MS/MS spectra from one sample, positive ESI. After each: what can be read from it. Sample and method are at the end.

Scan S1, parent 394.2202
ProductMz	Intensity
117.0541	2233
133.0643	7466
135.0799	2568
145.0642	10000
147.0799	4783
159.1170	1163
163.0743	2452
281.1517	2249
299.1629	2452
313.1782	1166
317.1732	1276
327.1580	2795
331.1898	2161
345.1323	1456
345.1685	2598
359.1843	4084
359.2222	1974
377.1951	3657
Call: C21H32NO6+; most likely C21H28O6 as [M+NH4]+. No structure assigned. Estimated probability 0.98. Observed at 8.5 min.
Peak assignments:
  117.0541 = C5H9O3+
  133.0643 = C9H9O+
  135.0799 = C9H11O+
  145.0642 = C10H9O+
  147.0799 = C10H11O+
  159.1170 = C12H15+
  163.0743 = C10H11O2+
  281.1517 = C19H21O2+
  299.1629 = C19H23O3+
  313.1782 = C20H25O3+
  317.1732 = C19H25O4+
  327.1580 = C20H23O4+
  331.1898 = C20H27O4+
  345.1685 = C20H25O5+
  359.1843 = C21H27O5+
  377.1951 = C21H29O6+

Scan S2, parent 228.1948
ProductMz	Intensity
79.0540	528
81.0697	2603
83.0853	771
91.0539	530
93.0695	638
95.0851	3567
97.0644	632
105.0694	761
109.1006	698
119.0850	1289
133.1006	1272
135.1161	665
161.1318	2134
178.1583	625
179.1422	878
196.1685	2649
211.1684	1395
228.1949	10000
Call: C13H26NO2+; most likely C13H25NO2 as [M+H]+. No structure assigned. Estimated probability 0.89. Observed at 8.5 min.
Peak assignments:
  79.0540 = C6H7+
  81.0697 = C6H9+
  83.0853 = C6H11+
  91.0539 = C7H7+
  93.0695 = C7H9+
  95.0851 = C7H11+
  97.0644 = C6H9O+
  105.0694 = C8H9+
  109.1006 = C8H13+
  119.0850 = C9H11+
  133.1006 = C10H13+
  135.1161 = C10H15+
  161.1318 = C12H17+
  178.1583 = C12H20N+
  179.1422 = C12H19O+
  196.1685 = C12H22NO+
  211.1684 = C13H23O2+
  228.1949 = C13H26NO2+ (precursor)

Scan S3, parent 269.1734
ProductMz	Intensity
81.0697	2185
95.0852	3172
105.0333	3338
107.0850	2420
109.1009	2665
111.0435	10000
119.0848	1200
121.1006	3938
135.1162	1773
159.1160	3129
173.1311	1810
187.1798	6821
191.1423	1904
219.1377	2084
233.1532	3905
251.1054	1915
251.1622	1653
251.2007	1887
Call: Ion formula C15H25O4+; adduct and structure open. Estimated probability 1.00. Observed at 8.6 min.
Peak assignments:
  81.0697 = C6H9+
  95.0852 = C7H11+
  105.0333 = C7H5O+
  107.0850 = C8H11+
  109.1009 = C8H13+
  111.0435 = C6H7O2+
  119.0848 = C9H11+
  121.1006 = C9H13+
  135.1162 = C10H15+
  159.1160 = C12H15+
  173.1311 = C13H17+
  191.1423 = C13H19O+
  219.1377 = C14H19O2+
  233.1532 = C15H21O2+
  251.1622 = C15H23O3+

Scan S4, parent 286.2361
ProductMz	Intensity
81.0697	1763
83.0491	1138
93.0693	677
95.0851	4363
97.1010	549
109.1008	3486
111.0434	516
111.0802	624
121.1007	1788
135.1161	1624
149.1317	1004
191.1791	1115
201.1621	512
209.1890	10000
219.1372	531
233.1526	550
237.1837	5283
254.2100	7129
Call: Ion formula C16H32NO3+; adduct and structure open. Estimated probability 0.98. Observed at 8.6 min.
Peak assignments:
  81.0697 = C6H9+
  83.0491 = C5H7O+
  93.0693 = C7H9+
  95.0851 = C7H11+
  97.1010 = C7H13+
  109.1008 = C8H13+
  111.0434 = C6H7O2+
  111.0802 = C7H11O+
  121.1007 = C9H13+
  135.1161 = C10H15+
  149.1317 = C11H17+
  191.1791 = C14H23+
  201.1621 = C15H21+
  209.1890 = C14H25O+
  237.1837 = C15H25O2+
  254.2100 = C15H28NO2+

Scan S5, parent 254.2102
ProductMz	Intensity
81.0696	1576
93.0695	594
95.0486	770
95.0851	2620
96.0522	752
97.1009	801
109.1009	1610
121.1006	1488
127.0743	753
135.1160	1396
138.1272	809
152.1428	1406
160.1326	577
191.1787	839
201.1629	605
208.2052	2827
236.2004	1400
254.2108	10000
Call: Ion formula C15H28NO2+; adduct and structure open. Estimated probability 0.99. Observed at 8.8 min.
Peak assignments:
  81.0696 = C6H9+
  93.0695 = C7H9+
  95.0486 = C6H7O+
  95.0851 = C7H11+
  97.1009 = C7H13+
  109.1009 = C8H13+
  121.1006 = C9H13+
  127.0743 = C7H11O2+
  135.1160 = C10H15+
  138.1272 = C9H16N+
  152.1428 = C10H18N+
  160.1326 = C8H18NO2+
  191.1787 = C14H23+
  201.1629 = C15H21+
  208.2052 = C14H26N+
  236.2004 = C15H26NO+
  254.2108 = C15H28NO2+ (precursor)

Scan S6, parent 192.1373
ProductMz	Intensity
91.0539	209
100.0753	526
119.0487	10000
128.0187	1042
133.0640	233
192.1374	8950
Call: Ion formula C12H18NO+; adduct and structure open. Estimated probability 1.00. Observed at 9.0 min.
Peak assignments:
  100.0753 = C5H10NO+
  119.0487 = C8H7O+
  192.1374 = C12H18NO+ (precursor)

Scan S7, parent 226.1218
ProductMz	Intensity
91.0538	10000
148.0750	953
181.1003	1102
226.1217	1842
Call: Ion formula C15H16NO+; adduct and structure open. Estimated probability 1.00. Observed at 9.0 min.
Peak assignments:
  91.0538 = C7H7+
  148.0750 = C9H10NO+
  181.1003 = C14H13+
  226.1217 = C15H16NO+ (precursor)

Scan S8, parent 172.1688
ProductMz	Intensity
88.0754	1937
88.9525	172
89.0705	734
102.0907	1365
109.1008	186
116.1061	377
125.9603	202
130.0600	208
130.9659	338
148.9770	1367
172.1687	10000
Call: C10H22NO+; most likely C10H21NO as [M+H]+. No structure assigned. Estimated probability 0.97. Observed at 9.0 min.
Peak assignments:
  88.0754 = C4H10NO+
  102.0907 = C5H12NO+
  109.1008 = C8H13+
  116.1061 = C6H14NO+
  172.1687 = C10H22NO+ (precursor)
Structure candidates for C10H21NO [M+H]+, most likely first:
  Decanamide, CCCCCCCCCC(N)=O 0.12
  N,N-Dimethyloctanamide, CCCCCCCC(=O)N(C)C 0.07
  not listed 0.81

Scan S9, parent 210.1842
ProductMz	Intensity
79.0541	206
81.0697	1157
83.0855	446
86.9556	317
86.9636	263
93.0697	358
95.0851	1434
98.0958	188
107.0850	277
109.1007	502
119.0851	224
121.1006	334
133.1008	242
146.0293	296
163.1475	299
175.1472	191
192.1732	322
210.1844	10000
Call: Ion formula C13H24NO+; adduct and structure open. Estimated probability 1.00. Observed at 9.1 min.
Peak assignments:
  79.0541 = C6H7+
  81.0697 = C6H9+
  83.0855 = C6H11+
  93.0697 = C7H9+
  95.0851 = C7H11+
  98.0958 = C6H12N+
  107.0850 = C8H11+
  109.1007 = C8H13+
  121.1006 = C9H13+
  133.1008 = C10H13+
  163.1475 = C12H19+
  175.1472 = C13H19+
  192.1732 = C13H22N+
  210.1844 = C13H24NO+ (precursor)

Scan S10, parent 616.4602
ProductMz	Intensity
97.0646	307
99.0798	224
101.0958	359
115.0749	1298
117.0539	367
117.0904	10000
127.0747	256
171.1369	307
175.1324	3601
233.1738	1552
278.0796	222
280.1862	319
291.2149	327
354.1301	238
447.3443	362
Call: PPG (10), CC(O)COC(C)COC(C)COC(C)COC(C)COC(C)COC(C)COC(C)COC(C)COC(C)CO or a close isomer (C30H62O11, [M+NH4]+). Likely class: Organooxygen compounds. Estimated probability 0.94. Observed at 9.1 min.
Peak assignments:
  115.0749 = C6H11O2+
  117.0904 = C6H13O2+
  175.1324 = C9H19O3+
  233.1738 = C12H25O4+
Structure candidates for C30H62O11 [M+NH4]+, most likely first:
  PPG (10), CC(O)COC(C)COC(C)COC(C)COC(C)COC(C)COC(C)COC(C)COC(C)COC(C)CO 0.47
  CC(O)COC(C)COC(C)COC(C)COC(C)COCC(C)OCC(C)OCC(C)OCC(C)OCC(C)O 0.10
  not listed 0.43

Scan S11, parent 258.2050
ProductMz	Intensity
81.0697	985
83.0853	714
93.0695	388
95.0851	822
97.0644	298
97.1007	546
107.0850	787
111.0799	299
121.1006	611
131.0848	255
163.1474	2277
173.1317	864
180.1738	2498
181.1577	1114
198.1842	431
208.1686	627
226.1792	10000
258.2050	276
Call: Ion formula C14H28NO3+; adduct and structure open. Likely class: Fatty Acyls. Estimated probability 1.00. Observed at 9.1 min.
Peak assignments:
  81.0697 = C6H9+
  83.0853 = C6H11+
  95.0851 = C7H11+
  97.1007 = C7H13+
  107.0850 = C8H11+
  121.1006 = C9H13+
  163.1474 = C12H19+
  173.1317 = C13H17+
  180.1738 = C12H22N+
  181.1577 = C12H21O+
  198.1842 = C12H24NO+
  208.1686 = C13H22NO+
  226.1792 = C13H24NO2+
  258.2050 = C14H28NO3+ (precursor)

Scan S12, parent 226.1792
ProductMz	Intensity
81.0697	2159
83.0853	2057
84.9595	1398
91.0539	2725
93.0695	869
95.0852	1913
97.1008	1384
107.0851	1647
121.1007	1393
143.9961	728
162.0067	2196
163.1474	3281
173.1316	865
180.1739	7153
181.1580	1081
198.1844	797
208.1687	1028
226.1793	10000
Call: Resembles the [M+H-H2O]+ spectrum of Brassylic acid (O=C(O)CCCCCCCCCCCC(=O)O, m/z 227.1642); the precursor differs by +HN -O. That gives C13H24NO2+. Treat the relationship as a lead only. May be an in-source fragment of S11. Observed at 9.1 min.
Peak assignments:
  81.0697 = C6H9+
  83.0853 = C6H11+
  91.0539 = C7H7+
  93.0695 = C7H9+
  95.0852 = C7H11+
  97.1008 = C7H13+
  107.0851 = C8H11+
  121.1007 = C9H13+
  163.1474 = C12H19+
  173.1316 = C13H17+
  180.1739 = C12H22N+
  181.1580 = C12H21O+
  208.1687 = C13H22NO+
  226.1793 = C13H24NO2+ (precursor)

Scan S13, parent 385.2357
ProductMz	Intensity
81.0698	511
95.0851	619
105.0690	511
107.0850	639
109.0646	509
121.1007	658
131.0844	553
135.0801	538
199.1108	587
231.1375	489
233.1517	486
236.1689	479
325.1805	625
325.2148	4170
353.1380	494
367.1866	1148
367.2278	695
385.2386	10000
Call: No confident match or formula. Observed at 9.3 min.

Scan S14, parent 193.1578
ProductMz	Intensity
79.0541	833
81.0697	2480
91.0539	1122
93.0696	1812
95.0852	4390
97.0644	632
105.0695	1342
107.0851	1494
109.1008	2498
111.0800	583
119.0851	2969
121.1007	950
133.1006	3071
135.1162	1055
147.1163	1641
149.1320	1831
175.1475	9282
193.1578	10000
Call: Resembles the [M+H-H2O]+ spectrum of FA 14:1 (m/z 209.1900); the precursor differs by -CH4. That gives C13H21O+. The scaffold is a hypothesis. Observed at 9.3 min.
Peak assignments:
  79.0541 = C6H7+
  81.0697 = C6H9+
  91.0539 = C7H7+
  93.0696 = C7H9+
  95.0852 = C7H11+
  97.0644 = C6H9O+
  105.0695 = C8H9+
  107.0851 = C8H11+
  109.1008 = C8H13+
  111.0800 = C7H11O+
  119.0851 = C9H11+
  121.1007 = C9H13+
  133.1006 = C10H13+
  135.1162 = C10H15+
  147.1163 = C11H15+
  149.1320 = C11H17+
  175.1475 = C13H19+
  193.1578 = C13H21O+ (precursor)

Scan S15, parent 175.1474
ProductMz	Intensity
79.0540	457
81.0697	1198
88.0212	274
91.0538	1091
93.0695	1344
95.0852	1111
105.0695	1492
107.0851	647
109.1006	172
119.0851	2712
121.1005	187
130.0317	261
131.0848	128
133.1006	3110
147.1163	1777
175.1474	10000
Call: Ion formula C13H19+; adduct and structure open. May be an in-source fragment. Estimated probability 1.00. Observed at 9.3 min.
Peak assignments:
  79.0540 = C6H7+
  81.0697 = C6H9+
  91.0538 = C7H7+
  93.0695 = C7H9+
  95.0852 = C7H11+
  105.0695 = C8H9+
  107.0851 = C8H11+
  109.1006 = C8H13+
  119.0851 = C9H11+
  121.1005 = C9H13+
  131.0848 = C10H11+
  133.1006 = C10H13+
  147.1163 = C11H15+
  175.1474 = C13H19+ (precursor)

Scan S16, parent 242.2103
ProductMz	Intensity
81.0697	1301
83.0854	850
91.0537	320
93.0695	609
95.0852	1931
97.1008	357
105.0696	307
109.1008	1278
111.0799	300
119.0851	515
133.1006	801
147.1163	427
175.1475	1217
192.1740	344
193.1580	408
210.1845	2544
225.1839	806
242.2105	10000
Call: Ion formula C14H28NO2+; adduct and structure open. Estimated probability 1.00. Observed at 9.3 min.
Peak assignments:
  81.0697 = C6H9+
  83.0854 = C6H11+
  91.0537 = C7H7+
  93.0695 = C7H9+
  95.0852 = C7H11+
  97.1008 = C7H13+
  105.0696 = C8H9+
  109.1008 = C8H13+
  111.0799 = C7H11O+
  119.0851 = C9H11+
  133.1006 = C10H13+
  147.1163 = C11H15+
  175.1475 = C13H19+
  192.1740 = C13H22N+
  193.1580 = C13H21O+
  210.1845 = C13H24NO+
  225.1839 = C14H25O2+
  242.2105 = C14H28NO2+ (precursor)

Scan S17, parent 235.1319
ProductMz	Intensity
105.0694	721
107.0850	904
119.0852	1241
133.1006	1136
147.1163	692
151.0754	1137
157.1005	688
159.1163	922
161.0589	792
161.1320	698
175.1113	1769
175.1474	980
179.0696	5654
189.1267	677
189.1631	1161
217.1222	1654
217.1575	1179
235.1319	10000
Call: Ion formula C14H19O3+; adduct and structure open. Estimated probability 1.00. Observed at 9.5 min.
Peak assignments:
  105.0694 = C8H9+
  107.0850 = C8H11+
  119.0852 = C9H11+
  133.1006 = C10H13+
  147.1163 = C11H15+
  151.0754 = C9H11O2+
  157.1005 = C12H13+
  159.1163 = C12H15+
  161.0589 = C10H9O2+
  161.1320 = C12H17+
  175.1113 = C12H15O+
  179.0696 = C10H11O3+
  189.1267 = C13H17O+
  217.1222 = C14H17O2+
  235.1319 = C14H19O3+ (precursor)

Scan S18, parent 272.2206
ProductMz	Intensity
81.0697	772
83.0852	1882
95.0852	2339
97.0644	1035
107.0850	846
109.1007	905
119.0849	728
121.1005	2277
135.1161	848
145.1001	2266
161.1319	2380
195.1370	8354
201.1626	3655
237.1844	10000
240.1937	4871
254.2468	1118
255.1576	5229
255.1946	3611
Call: C15H30NO3+; most likely C15H26O3 as [M+NH4]+. No structure assigned. Estimated probability 0.94. Observed at 9.6 min.
Peak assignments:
  81.0697 = C6H9+
  83.0852 = C6H11+
  95.0852 = C7H11+
  97.0644 = C6H9O+
  107.0850 = C8H11+
  109.1007 = C8H13+
  119.0849 = C9H11+
  121.1005 = C9H13+
  135.1161 = C10H15+
  145.1001 = C11H13+
  161.1319 = C12H17+
  195.1370 = C12H19O2+
  201.1626 = C15H21+
  237.1844 = C15H25O2+
  255.1946 = C15H27O3+

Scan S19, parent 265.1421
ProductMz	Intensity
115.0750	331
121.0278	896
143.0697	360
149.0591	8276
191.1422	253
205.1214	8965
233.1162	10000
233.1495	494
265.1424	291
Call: Ion formula C15H21O4+; adduct and structure open. Estimated probability 1.00. Observed at 9.6 min.
Peak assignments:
  121.0278 = C7H5O2+
  149.0591 = C9H9O2+
  205.1214 = C13H17O2+
  233.1162 = C14H17O3+
  265.1424 = C15H21O4+ (precursor)

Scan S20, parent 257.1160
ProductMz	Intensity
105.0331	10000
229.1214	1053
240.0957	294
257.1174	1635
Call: Ion formula C16H17O3+; adduct and structure open. Estimated probability 0.99. Observed at 9.7 min.
Peak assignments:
  105.0331 = C7H5O+
  229.1214 = C15H17O2+
  257.1174 = C16H17O3+ (precursor)

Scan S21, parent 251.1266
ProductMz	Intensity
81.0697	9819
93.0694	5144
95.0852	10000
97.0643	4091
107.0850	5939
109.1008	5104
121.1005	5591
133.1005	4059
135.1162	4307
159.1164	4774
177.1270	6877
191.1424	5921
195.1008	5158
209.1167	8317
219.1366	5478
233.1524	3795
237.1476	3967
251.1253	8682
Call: Ion formula C14H19O4+; adduct and structure open. Estimated probability 1.00. Observed at 9.7 min.
Peak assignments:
  81.0697 = C6H9+
  93.0694 = C7H9+
  95.0852 = C7H11+
  97.0643 = C6H9O+
  107.0850 = C8H11+
  109.1008 = C8H13+
  121.1005 = C9H13+
  133.1005 = C10H13+
  135.1162 = C10H15+
  159.1164 = C12H15+
  177.1270 = C12H17O+
  195.1008 = C11H15O3+
  209.1167 = C12H17O3+
  251.1253 = C14H19O4+ (precursor)

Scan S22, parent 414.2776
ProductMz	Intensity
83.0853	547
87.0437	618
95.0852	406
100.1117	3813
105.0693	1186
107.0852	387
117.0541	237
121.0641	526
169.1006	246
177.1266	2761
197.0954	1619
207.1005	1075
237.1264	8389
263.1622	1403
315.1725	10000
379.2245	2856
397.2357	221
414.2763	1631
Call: C29H36NO+; most likely C29H35NO as [M+H]+. No structure assigned. Estimated probability 0.93. Observed at 9.7 min.
Peak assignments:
  83.0853 = C6H11+
  95.0852 = C7H11+
  100.1117 = C6H14N+
  105.0693 = C8H9+
  121.0641 = C8H9O+
  177.1266 = C12H17O+
  197.0954 = C14H13O+
  237.1264 = C17H17O+
  315.1725 = C23H23O+
  414.2763 = C29H36NO+ (precursor)

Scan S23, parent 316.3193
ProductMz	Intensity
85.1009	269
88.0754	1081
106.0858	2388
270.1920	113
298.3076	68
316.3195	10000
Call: Ion formula C19H42NO2+; adduct and structure open. Estimated probability 1.00. Observed at 9.9 min.
Peak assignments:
  85.1009 = C6H13+
  316.3195 = C19H42NO2+ (precursor)

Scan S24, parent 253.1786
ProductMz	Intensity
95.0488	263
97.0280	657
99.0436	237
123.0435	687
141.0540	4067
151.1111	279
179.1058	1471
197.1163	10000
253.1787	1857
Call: C15H25O3+; most likely C15H24O3 as [M+H]+. No structure assigned. Estimated probability 0.93. Observed at 9.9 min.
Peak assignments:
  97.0280 = C5H5O2+
  123.0435 = C7H7O2+
  141.0540 = C7H9O3+
  179.1058 = C11H15O2+
  197.1163 = C11H17O3+
  253.1787 = C15H25O3+ (precursor)
Structure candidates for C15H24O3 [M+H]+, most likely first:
  5,7-ditert-butyl-8-oxabicyclo[3.2.1]octane-3,6-dione, CC(C)(C)C1C(=O)C2(C(C)(C)C)CC(=O)CC1O2 0.09
  CC(C)(C)CC(=O)C=CC=CC(=O)OC(C)(C)C (in silico) 0.04
  not listed 0.87

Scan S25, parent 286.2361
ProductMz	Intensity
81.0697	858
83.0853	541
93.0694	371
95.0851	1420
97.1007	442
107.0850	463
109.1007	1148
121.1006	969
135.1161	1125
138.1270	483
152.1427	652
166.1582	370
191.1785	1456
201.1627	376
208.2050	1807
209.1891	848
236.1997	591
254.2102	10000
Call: C16H32NO3+; most likely C16H31NO3 as [M+H]+. No structure assigned. Estimated probability 0.99. Observed at 9.9 min.
Peak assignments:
  81.0697 = C6H9+
  83.0853 = C6H11+
  95.0851 = C7H11+
  97.1007 = C7H13+
  107.0850 = C8H11+
  109.1007 = C8H13+
  121.1006 = C9H13+
  135.1161 = C10H15+
  138.1270 = C9H16N+
  152.1427 = C10H18N+
  191.1785 = C14H23+
  208.2050 = C14H26N+
  209.1891 = C14H25O+
  236.1997 = C15H26NO+
  254.2102 = C15H28NO2+

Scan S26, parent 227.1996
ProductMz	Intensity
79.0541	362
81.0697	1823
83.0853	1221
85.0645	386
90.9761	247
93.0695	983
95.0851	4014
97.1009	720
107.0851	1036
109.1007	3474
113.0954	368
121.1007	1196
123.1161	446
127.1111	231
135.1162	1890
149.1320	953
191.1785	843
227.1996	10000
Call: Ion formula C14H27O2+; adduct and structure open. Estimated probability 1.00. Observed at 10.0 min.
Peak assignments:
  79.0541 = C6H7+
  81.0697 = C6H9+
  83.0853 = C6H11+
  85.0645 = C5H9O+
  93.0695 = C7H9+
  95.0851 = C7H11+
  97.1009 = C7H13+
  107.0851 = C8H11+
  109.1007 = C8H13+
  113.0954 = C7H13O+
  121.1007 = C9H13+
  123.1161 = C9H15+
  127.1111 = C8H15O+
  149.1320 = C11H17+
  191.1785 = C14H23+
  227.1996 = C14H27O2+ (precursor)

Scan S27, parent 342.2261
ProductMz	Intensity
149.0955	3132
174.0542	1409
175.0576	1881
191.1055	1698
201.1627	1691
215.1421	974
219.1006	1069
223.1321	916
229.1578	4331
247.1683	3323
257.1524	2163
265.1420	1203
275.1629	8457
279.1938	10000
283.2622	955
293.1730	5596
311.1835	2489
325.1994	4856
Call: C18H32NO5+; most likely C18H28O5 as [M+NH4]+. No structure assigned. Estimated probability 0.98. Observed at 10.0 min.
Peak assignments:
  149.0955 = C10H13O+
  174.0542 = C10H8NO2+
  201.1627 = C15H21+
  215.1421 = C15H19O+
  223.1321 = C13H19O3+
  229.1578 = C16H21O+
  247.1683 = C16H23O2+
  257.1524 = C17H21O2+
  265.1420 = C15H21O4+
  275.1629 = C17H23O3+
  279.1938 = C17H27O3+
  293.1730 = C17H25O4+
  311.1835 = C17H27O5+
  325.1994 = C18H29O5+

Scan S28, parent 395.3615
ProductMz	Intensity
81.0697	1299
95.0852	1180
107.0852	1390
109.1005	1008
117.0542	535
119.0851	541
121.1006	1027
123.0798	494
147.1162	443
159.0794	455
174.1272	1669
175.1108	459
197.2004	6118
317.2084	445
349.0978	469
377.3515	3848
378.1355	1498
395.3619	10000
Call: Tentative composition C24H47N2O2+. Estimated probability 0.82. Observed at 10.0 min.
Peak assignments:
  81.0697 = C6H9+
  95.0852 = C7H11+
  107.0852 = C8H11+
  109.1005 = C8H13+
  119.0851 = C9H11+
  121.1006 = C9H13+
  123.0798 = C8H11O+
  147.1162 = C11H15+
  159.0794 = C11H11O+
  174.1272 = C12H16N+
  175.1108 = C12H15O+
  197.2004 = C12H25N2+
  377.3515 = C24H45N2O+
  395.3619 = C24H47N2O2+ (precursor)

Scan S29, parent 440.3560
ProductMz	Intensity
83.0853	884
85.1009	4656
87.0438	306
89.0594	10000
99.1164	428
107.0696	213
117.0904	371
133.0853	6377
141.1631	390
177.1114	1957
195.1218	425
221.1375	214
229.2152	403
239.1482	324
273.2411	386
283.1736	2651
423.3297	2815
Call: C22H50NO7+; most likely C22H46O7 as [M+NH4]+. No structure assigned. Estimated probability 0.99. Observed at 10.1 min.
Peak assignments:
  83.0853 = C6H11+
  85.1009 = C6H13+
  89.0594 = C4H9O2+
  99.1164 = C7H15+
  133.0853 = C6H13O3+
  177.1114 = C8H17O4+
  195.1218 = C8H19O5+
  229.2152 = C14H29O2+
  283.1736 = C12H27O7+
  423.3297 = C22H47O7+
Structure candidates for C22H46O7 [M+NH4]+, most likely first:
  CCCCCCCCCCOCCOCCOCCOCCOCCOCCO 0.45
  CC(C)CCCCCCCOCCOCCOCCOCCOCCOCCO 0.06
  not listed 0.49

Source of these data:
Source given for the study: environmental samples
MS platform: Q Exactive
Study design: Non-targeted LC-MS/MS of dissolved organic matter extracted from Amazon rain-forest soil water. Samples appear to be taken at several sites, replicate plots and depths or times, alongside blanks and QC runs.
Run details: method: C18 reverse phase, positive mode, Q Exactive; extract: solid phase extraction (PPL), methanol; material: soil dissolved organic matter
Title: Soil DOM
MassIVE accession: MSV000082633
